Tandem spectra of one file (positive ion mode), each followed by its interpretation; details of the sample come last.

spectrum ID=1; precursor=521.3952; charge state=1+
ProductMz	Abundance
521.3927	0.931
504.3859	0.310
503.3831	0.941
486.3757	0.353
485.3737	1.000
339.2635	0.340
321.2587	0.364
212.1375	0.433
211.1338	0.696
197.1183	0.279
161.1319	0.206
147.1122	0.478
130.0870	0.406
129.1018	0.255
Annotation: Formula C30H52N2O5, ion [M+H]+. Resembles Lys-CDCA (C(=O)(O)C(CCCCN)NC(=O)CCC(C)C1CCC2C3C(O)CC4CC(O)CCC4(C)C3CCC12C) but not peak for peak; possibly an isomer. The isomer Lys-HDCA (CC(CCC(=O)NC(CCCCN)C(=O)O)C1CCC2C3CC(O)C4CC(O)CCC4(C)C3CCC12C) fits about as well. tR 4.3 min.
Peaks: 521.3927 C30H53N2O5+ precursor; 503.3831 C30H51N2O4+ loss of H2O; 485.3737 C30H49N2O3+ loss of 2 H2O; 161.1319 C12H17+; 147.1122 C6H15N2O2+; 130.0870 C6H12NO2+; 129.1018 C6H13N2O+

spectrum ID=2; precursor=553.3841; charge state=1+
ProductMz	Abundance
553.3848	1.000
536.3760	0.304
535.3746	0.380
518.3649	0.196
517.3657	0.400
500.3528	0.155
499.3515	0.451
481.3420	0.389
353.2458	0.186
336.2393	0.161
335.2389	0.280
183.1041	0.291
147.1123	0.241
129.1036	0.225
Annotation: Ion C30H53N2O7+, likely [M+H]+ of C30H52N2O7; structure open. Estimated probability 0.95. tR 3.5 min.
Peaks: 553.3848 C30H53N2O7+ precursor; 535.3746 C30H51N2O6+ loss of H2O; 517.3657 C30H49N2O5+ loss of 2 H2O; 499.3515 C30H47N2O4+ loss of 3 H2O; 481.3420 C30H45N2O3+ loss of H8O4; 353.2458 C19H33N2O4+; 336.2393 C16H34NO6+; 335.2389 C17H35O6+; 147.1123 C6H15N2O2+
Chance of each structure for C30H52N2O7 [M+H]+: CC(CCC(=O)NC(CCCCN)C(=O)O)C1CCC2C3C(O)C(O)C4CC(O)CCC4(C)C3CC(O)C12C (in silico), p=0.10; CC(CCC(=O)NC(CCCCN)C(=O)O)C1CCC2C3C(O)CC4CC(O)CC(O)C4(C)C3CC(O)C12C (in silico), p=0.04; not listed, p=0.86

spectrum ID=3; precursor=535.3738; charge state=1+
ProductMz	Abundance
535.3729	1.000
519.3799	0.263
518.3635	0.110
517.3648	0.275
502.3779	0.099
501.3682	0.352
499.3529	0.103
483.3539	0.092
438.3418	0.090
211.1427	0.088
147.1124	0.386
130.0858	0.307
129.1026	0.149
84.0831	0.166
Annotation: Composition C30H51N2O6+; not identified further. Class: Steroids and steroid derivatives. Estimated probability 0.94. tR 4.1 min.
Peaks: 535.3729 C30H51N2O6+ precursor; 517.3648 C30H49N2O5+ loss of H2O; 499.3529 C30H47N2O4+ loss of 2 H2O; 211.1427 C11H19N2O2+; 147.1124 C6H15N2O2+; 130.0858 C6H12NO2+; 129.1026 C6H13N2O+

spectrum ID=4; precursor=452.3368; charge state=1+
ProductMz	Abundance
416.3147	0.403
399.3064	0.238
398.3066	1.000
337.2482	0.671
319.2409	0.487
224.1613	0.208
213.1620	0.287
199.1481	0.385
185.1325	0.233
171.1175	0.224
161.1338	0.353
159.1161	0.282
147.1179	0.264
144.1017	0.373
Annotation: Ion C26H46NO5+, likely [M+H]+ of C26H45NO5; structure open. Estimated probability 0.94. tR 4.3 min.
Peaks: 416.3147 C26H42NO3+ loss of 2 H2O; 399.3064 C23H43O5+ loss of C3H3N; 398.3066 C26H40NO2+ loss of 3 H2O; 319.2409 C24H31+; 213.1620 C16H21+; 199.1481 C15H19+; 185.1325 C14H17+; 171.1175 C13H15+; 159.1161 C12H15+; 147.1179 C11H15+; 144.1017 C7H14NO2+

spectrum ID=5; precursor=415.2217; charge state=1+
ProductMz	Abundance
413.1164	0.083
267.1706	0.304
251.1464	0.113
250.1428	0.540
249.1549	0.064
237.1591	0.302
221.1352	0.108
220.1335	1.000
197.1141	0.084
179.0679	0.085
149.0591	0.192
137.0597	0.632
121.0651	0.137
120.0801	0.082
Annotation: Ion C23H31N2O5+, likely [M+H]+ of C23H30N2O5; structure open. Estimated probability 0.95. tR 3.8 min.
Peaks: 267.1706 C14H23N2O3+; 250.1428 C14H20NO3+; 237.1591 C13H21N2O2+; 220.1335 C13H18NO2+; 197.1141 C6H17N2O5+; 149.0591 C9H9O2+; 137.0597 C8H9O2+; 121.0651 C8H9O+; 120.0801 C8H10N+
Chance of each structure for C23H30N2O5 [M+H]+: COc1cc(CCC(=O)NCCCCNC(=O)CCc2ccc(O)cc2)ccc1O (in silico), p=0.20; not listed, p=0.80

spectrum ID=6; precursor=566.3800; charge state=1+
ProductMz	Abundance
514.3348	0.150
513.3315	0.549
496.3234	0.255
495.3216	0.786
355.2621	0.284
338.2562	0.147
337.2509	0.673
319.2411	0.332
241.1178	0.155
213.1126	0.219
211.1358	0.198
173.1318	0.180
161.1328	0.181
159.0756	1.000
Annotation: Ion C30H52N3O7+, likely [M+H]+ of C30H51N3O7; structure open. Class: Steroids and steroid derivatives. Estimated probability 0.80. tR 4.2 min.
Peaks: 513.3315 C30H45N2O5+ loss of 2 H2O + NH3; 495.3216 C30H43N2O4+ loss of H9NO3; 355.2621 C24H35O2+; 337.2509 C19H33N2O3+; 241.1178 C11H17N2O4+; 213.1126 C11H17O4+; 173.1318 C13H17+; 161.1328 C12H17+; 159.0756 C6H11N2O3+

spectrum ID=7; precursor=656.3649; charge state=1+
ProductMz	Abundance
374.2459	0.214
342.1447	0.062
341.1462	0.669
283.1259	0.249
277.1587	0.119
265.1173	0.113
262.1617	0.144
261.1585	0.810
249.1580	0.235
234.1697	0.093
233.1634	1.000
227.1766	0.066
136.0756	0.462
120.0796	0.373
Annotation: Ion C34H50N5O8+, likely [M+H]+ of C34H49N5O8; structure open. Estimated probability 0.98. tR 3.8 min.
Peaks: 277.1587 C20H21O+; 265.1173 C13H17N2O4+; 261.1585 C15H21N2O2+; 249.1580 C14H21N2O2+; 233.1634 C14H21N2O+; 136.0756 C8H10NO+; 120.0796 C8H10N+
Chance of each structure for C34H49N5O8 [M+H]+: CC(C)CC(NC(=O)C(N)Cc1ccccc1)C(=O)NC(CC(C)C)C(=O)NC(Cc1ccc(O)cc1)C(=O)NC(C(=O)O)C(C)O (in silico), p=0.08; CCC(C)C(NC(=O)C(CC(C)C)NC(=O)C(N)Cc1ccccc1)C(=O)NC(Cc1ccc(O)cc1)C(=O)NC(C(=O)O)C(C)O (in silico), p=0.03; not listed, p=0.89

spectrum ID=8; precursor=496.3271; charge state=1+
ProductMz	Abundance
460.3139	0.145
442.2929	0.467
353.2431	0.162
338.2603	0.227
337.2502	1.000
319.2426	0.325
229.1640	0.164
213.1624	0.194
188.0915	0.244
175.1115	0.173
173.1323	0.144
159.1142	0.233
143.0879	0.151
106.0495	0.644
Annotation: Composition C27H46NO7+; not identified further. Class: Steroids and steroid derivatives. Estimated probability 0.99. Co-elutes with scan 6, which gives this ion as a fragment: possibly formed in the source. tR 4.2 min.
Peaks: 442.2929 C27H40NO4+ loss of 3 H2O; 353.2431 C24H33O2+; 337.2502 C24H33O+; 319.2426 C24H31+; 213.1624 C16H21+; 188.0915 C8H14NO4+; 175.1115 C12H15O+; 173.1323 C13H17+; 106.0495 C3H8NO3+

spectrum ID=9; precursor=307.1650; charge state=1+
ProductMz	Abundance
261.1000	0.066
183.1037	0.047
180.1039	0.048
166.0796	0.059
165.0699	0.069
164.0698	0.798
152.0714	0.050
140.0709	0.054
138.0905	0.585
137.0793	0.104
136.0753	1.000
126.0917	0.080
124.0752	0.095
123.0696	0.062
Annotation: Composition C16H23N2O4+; not identified further. Estimated probability 0.99. tR 3.4 min.
Peaks: 165.0699 C13H9+; 164.0698 C9H10NO2+; 152.0714 C8H10NO2+; 140.0709 C7H10NO2+; 138.0905 C8H12NO+; 136.0753 C8H10NO+; 126.0917 C7H12NO+; 124.0752 C7H10NO+

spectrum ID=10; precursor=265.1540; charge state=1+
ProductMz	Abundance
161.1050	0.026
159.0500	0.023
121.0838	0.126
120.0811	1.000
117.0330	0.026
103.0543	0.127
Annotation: Ion C14H21N2O3+, likely [M+H]+ of C14H20N2O3; structure open. Estimated probability 0.94. tR 3.2 min.
Peaks: 120.0811 C8H10N+; 103.0543 C8H7+

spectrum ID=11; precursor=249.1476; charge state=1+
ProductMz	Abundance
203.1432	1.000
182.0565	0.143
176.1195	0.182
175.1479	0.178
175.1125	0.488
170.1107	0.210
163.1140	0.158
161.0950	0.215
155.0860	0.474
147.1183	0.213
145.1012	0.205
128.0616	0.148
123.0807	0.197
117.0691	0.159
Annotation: Ion C15H21O3+, likely [M+H]+ of C15H20O3; structure open. Estimated probability 0.92. tR 4.4 min.
Peaks: 203.1432 C14H19O+ loss of CH2O2; 175.1479 C13H19+ loss of C2H2O3; 175.1125 C12H15O+ loss of C3H6O2; 161.0950 C11H13O+ loss of C4H8O2; 155.0860 C12H11+ loss of C3H10O3; 145.1012 C11H13+; 123.0807 C8H11O+; 117.0691 C9H9+
Chance of each structure for C15H20O3 [M+H]+: CC1=C2CC(=O)C(C)=C2CC(C(C)C(=O)O)CC1, p=0.06; CC1=CC(=O)C2C(C)CCC3C(C)C(=O)OC3C12, p=0.04; CC1CCC2C(C)C(=O)OC2C2C1=CC(=O)C2C, p=0.03; 1,2-Dihydro-alpha-santonin, CC1=C2C3OC(=O)C(C)C3CCC2(C)CCC1=O, p=0.03; not listed, p=0.84

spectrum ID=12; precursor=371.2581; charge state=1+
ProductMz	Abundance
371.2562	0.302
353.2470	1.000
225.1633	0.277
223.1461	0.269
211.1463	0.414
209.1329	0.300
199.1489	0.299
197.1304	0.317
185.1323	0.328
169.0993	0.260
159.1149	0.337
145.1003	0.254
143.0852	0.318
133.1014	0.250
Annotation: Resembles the [M+H-2H2O]+ spectrum of cholic acid (CC(CCC(=O)O)C1CCC2C3C(O)CC4CC(O)CCC4(C)C3CC(O)C12C, m/z 373.2737); the precursor differs by -H2. That gives C24H35O3+. The formula is firmer than the structure. tR 4.3 min.
Peaks: 371.2562 C24H35O3+ precursor; 353.2470 C24H33O2+ loss of H2O; 225.1633 C17H21+; 223.1461 C17H19+; 211.1463 C16H19+; 209.1329 C16H17+; 199.1489 C15H19+; 197.1304 C15H17+; 185.1323 C14H17+; 169.0993 C13H13+; 159.1149 C12H15+; 145.1003 C11H13+; 143.0852 C11H11+; 133.1014 C10H13+

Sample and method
Source: Mus musculus
MS platform: impact
Study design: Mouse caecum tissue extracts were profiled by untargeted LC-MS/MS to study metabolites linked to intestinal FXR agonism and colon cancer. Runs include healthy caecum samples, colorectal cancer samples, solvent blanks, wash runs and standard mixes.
Sample: method: C18 RP-UHPLC, Bruker Maxis Impact, positive ESI; health: healthy; material: caecum tissue; extract: methanol-water (1:1)
Data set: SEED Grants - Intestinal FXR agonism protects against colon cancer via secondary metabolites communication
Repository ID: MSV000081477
